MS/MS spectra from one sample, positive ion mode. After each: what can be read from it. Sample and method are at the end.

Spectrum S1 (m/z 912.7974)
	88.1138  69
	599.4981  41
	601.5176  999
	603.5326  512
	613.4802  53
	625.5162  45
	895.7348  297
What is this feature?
Lipid: TG 55:5 (C58H102O6, [M+NH4]+). tR 9.8 min.
Annotated peaks: 625.5162 C41H69O4+ | 613.4802 C39H65O5+ | 603.5326 C39H71O4+ | 601.5176 C39H69O4+

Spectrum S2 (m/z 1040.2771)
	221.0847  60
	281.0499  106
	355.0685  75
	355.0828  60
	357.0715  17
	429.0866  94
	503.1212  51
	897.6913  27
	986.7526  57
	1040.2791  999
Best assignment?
No annotation. tR 9.8 min.

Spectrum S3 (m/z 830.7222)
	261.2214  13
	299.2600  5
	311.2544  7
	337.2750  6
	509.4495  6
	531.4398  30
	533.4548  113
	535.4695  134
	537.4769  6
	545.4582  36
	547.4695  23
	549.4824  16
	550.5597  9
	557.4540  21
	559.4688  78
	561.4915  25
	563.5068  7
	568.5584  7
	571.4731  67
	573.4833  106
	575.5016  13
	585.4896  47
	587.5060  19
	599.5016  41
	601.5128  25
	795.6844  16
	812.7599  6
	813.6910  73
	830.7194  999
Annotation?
The ion is C52H96NO6+. Likely class: Glycerolipids. tR 9.8 min.
Annotated peaks: 830.7194 C52H96NO6+ (precursor) | 795.6844 C52H91O5+ (H2O + NH3 lost) | 599.5016 C39H67O4+ | 587.5060 C38H67O4+ | 585.4896 C38H65O4+ | 575.5016 C37H67O4+ | 571.4731 C37H63O4+ | 563.5068 C36H67O4+ | 561.4915 C36H65O4+ | 557.4540 C36H61O4+ | 550.5597 C36H72NO2+ | 547.4695 C35H63O4+ | 545.4582 C35H61O4+ | 535.4695 C34H63O4+ | 533.4548 C34H61O4+ | 531.4398 C34H59O4+ | 337.2750 C21H37O3+ | 299.2600 C18H35O3+ | 261.2214 C18H29O+

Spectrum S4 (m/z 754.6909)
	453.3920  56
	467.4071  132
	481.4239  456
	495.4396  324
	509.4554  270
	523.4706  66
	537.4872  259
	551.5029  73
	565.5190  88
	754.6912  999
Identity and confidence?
triacylglycerol; TG 43:0; C46H88O6; [M+NH4]+. Sum composition; the individual chains are not resolved. tR 9.9 min.
Annotated peaks: 754.6912 C46H92NO6+ (precursor) | 565.5190 C36H69O4+ (C10H23NO2 lost) | 551.5029 C35H67O4+ | 537.4872 C34H65O4+ | 523.4706 C33H63O4+ | 509.4554 C32H61O4+ | 495.4396 C31H59O4+ | 481.4239 C30H57O4+ | 467.4071 C29H55O4+ | 453.3920 C28H53O4+

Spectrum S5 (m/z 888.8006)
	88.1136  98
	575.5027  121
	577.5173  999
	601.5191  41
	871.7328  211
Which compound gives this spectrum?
Likely formula C56H102O6 ([M+NH4]+, ion C56H106NO6+). tR 9.9 min.
Annotated peaks: 601.5191 C39H69O4+ | 577.5173 C37H69O4+ | 575.5027 C37H67O4+

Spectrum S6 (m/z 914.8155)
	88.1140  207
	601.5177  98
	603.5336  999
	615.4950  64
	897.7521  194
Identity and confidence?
Likely formula C58H104O6 ([M+NH4]+, ion C58H108NO6+). Likely class: Glycerolipids. tR 10.0 min.
Annotated peaks: 615.4950 C39H67O5+ | 603.5336 C39H71O4+ | 601.5177 C39H69O4+

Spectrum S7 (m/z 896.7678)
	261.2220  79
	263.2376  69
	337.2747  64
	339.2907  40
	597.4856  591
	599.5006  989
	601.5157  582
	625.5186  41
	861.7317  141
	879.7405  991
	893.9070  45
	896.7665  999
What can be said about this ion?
triacylglycerol; TG 54:6; C57H98O6; [M+NH4]+. tR 10.0 min.
Annotated peaks: 896.7665 C57H102NO6+ (precursor) | 879.7405 C57H99O6+ (NH3 lost) | 861.7317 C57H97O5+ (H2O + NH3 lost) | 625.5186 C41H69O4+ | 599.5006 C39H67O4+ | 597.4856 C39H65O4+ | 339.2907 C21H39O3+ | 337.2747 C21H37O3+ | 263.2376 C18H31O+ | 261.2220 C18H29O+

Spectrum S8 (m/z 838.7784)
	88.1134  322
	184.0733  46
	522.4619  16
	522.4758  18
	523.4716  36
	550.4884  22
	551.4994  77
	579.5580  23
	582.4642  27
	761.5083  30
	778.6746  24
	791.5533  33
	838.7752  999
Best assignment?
The ion is C52H104NO6+. Likely class: Glycerolipids. tR 10.1 min.
Annotated peaks: 523.4716 C33H63O4+ | 184.0733 C9H12O4+•

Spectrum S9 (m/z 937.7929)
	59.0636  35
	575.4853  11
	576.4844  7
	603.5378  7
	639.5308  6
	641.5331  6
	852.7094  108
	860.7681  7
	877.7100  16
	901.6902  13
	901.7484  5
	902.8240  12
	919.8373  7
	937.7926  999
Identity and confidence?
The ion is C59H105N2O6+. This ion alone may not settle the call. tR 10.1 min.
Annotated peaks: 937.7926 C59H105N2O6+ (precursor) | 860.7681 C54H102NO6+ (C5H3N lost) | 852.7094 C54H94NO6+ (C5H11N lost) | 639.5308 C37H71N2O6+ | 603.5378 C39H71O4+ | 575.4853 C40H63O2+

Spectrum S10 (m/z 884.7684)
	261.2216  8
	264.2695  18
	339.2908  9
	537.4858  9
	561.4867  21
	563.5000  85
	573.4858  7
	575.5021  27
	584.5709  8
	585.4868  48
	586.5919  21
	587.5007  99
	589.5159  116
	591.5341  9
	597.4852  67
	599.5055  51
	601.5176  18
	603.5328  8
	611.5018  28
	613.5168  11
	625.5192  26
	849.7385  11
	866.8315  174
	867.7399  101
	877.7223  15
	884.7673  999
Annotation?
triacylglycerol; TG 53:5; C56H98O6; [M+NH4]+. tR 10.2 min.
Annotated peaks: 884.7673 C56H102NO6+ (precursor) | 867.7399 C56H99O6+ (NH3 lost) | 849.7385 C56H97O5+ (H2O + NH3 lost) | 625.5192 C41H69O4+ | 613.5168 C40H69O4+ | 611.5018 C40H67O4+ | 603.5328 C39H71O4+ | 601.5176 C39H69O4+ | 599.5055 C39H67O4+ | 597.4852 C39H65O4+ | 591.5341 C38H71O4+ | 589.5159 C38H69O4+ | 587.5007 C38H67O4+ | 586.5919 C40H76NO+ | 585.4868 C38H65O4+ | 575.5021 C37H67O4+ | 573.4858 C37H65O4+ | 561.4867 C36H65O4+ | 537.4858 C34H65O4+ | 339.2908 C21H39O3+ | 264.2695 C18H34N+ | 261.2216 C18H29O+

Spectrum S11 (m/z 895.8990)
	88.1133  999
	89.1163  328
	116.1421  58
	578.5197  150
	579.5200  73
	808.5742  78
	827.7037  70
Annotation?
Not annotated. tR 10.3 min.

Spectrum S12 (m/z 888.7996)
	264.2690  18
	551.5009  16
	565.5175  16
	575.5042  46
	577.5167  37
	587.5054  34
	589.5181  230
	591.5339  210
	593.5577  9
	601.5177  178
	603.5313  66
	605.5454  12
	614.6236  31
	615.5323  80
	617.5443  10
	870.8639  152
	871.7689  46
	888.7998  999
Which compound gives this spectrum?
The ion is C56H106NO6+. Likely class: Glycerolipids. tR 10.6 min.
Annotated peaks: 888.7998 C56H106NO6+ (precursor) | 615.5323 C40H71O4+ | 614.6236 C42H80NO+ | 601.5177 C39H69O4+ | 591.5339 C38H71O4+ | 589.5181 C38H69O4+ | 587.5054 C38H67O4+ | 577.5167 C37H69O4+ | 575.5042 C37H67O4+ | 565.5175 C36H69O4+ | 551.5009 C35H67O4+ | 264.2690 C18H34N+

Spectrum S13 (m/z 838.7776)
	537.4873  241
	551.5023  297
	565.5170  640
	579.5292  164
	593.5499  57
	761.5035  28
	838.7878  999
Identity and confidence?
Tentative composition C52H104NO6+. tR 10.7 min.
Annotated peaks: 838.7878 C52H104NO6+ (precursor) | 593.5499 C38H73O4+ | 565.5170 C36H69O4+ | 551.5023 C35H67O4+ | 537.4873 C34H65O4+

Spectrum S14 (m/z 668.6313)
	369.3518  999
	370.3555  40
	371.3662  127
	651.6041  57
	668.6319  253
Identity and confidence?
Fragments are those of a cholesteryl ester. Mass fits CE 18:1, C45H78O2, as [M+NH4]+. tR 10.8 min.
Annotated peaks: 668.6319 C45H82NO2+ (precursor) | 651.6041 C45H79O2+ (NH3 lost) | 371.3662 C27H47+ | 369.3518 C27H45+

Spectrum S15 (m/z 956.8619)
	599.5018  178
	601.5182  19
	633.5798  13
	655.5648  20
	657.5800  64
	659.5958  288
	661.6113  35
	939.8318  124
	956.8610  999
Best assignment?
The ion is C61H114NO6+. Likely class: Glycerolipids. tR 10.9 min.
Annotated peaks: 956.8610 C61H114NO6+ (precursor) | 661.6113 C43H81O4+ | 659.5958 C43H79O4+ | 657.5800 C43H77O4+ | 655.5648 C43H75O4+ | 633.5798 C41H77O4+ | 601.5182 C39H69O4+ | 599.5018 C39H67O4+

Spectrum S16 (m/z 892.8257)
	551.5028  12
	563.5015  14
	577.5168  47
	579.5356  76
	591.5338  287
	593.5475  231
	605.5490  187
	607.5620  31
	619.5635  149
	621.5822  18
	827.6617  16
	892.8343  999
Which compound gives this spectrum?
Likely formula C56H106O6 ([M+NH4]+, ion C56H110NO6+). Likely class: Glycerolipids. tR 10.9 min.
Annotated peaks: 892.8343 C56H110NO6+ (precursor) | 621.5822 C40H77O4+ | 619.5635 C40H75O4+ | 605.5490 C39H73O4+ | 593.5475 C38H73O4+ | 591.5338 C38H71O4+ | 579.5356 C37H71O4+ | 577.5168 C37H69O4+ | 563.5015 C36H67O4+ | 551.5028 C35H67O4+

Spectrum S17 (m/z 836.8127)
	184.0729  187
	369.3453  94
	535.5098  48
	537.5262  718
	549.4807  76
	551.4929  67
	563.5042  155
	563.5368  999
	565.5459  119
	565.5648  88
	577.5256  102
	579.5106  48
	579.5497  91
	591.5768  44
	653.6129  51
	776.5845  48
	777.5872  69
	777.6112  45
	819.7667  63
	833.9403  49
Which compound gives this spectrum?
Tentative composition C53H106NO5+. tR 11.0 min.
Annotated peaks: 653.6129 C41H81O5+ (C12H25N lost) | 591.5768 C39H75O3+ | 563.5368 C37H71O3+ | 537.5262 C35H69O3+ | 535.5098 C35H67O3+ | 184.0729 C9H12O4+•

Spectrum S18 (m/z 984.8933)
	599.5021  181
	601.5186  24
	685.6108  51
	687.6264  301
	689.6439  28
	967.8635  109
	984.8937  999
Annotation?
The ion is C63H118NO6+. Likely class: Glycerolipids. tR 11.1 min.
Annotated peaks: 984.8937 C63H118NO6+ (precursor) | 689.6439 C45H85O4+ | 687.6264 C45H83O4+ | 685.6108 C45H81O4+ | 601.5186 C39H69O4+ | 599.5021 C39H67O4+

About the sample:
Organism or sample type: Rattus norvegicus
Material: plasma
Method: RP LC-QTOF
Dataset: Metabolomics Workbench ST000759 - GNPS - Age and exercise effect on metabolomics in rats
Repository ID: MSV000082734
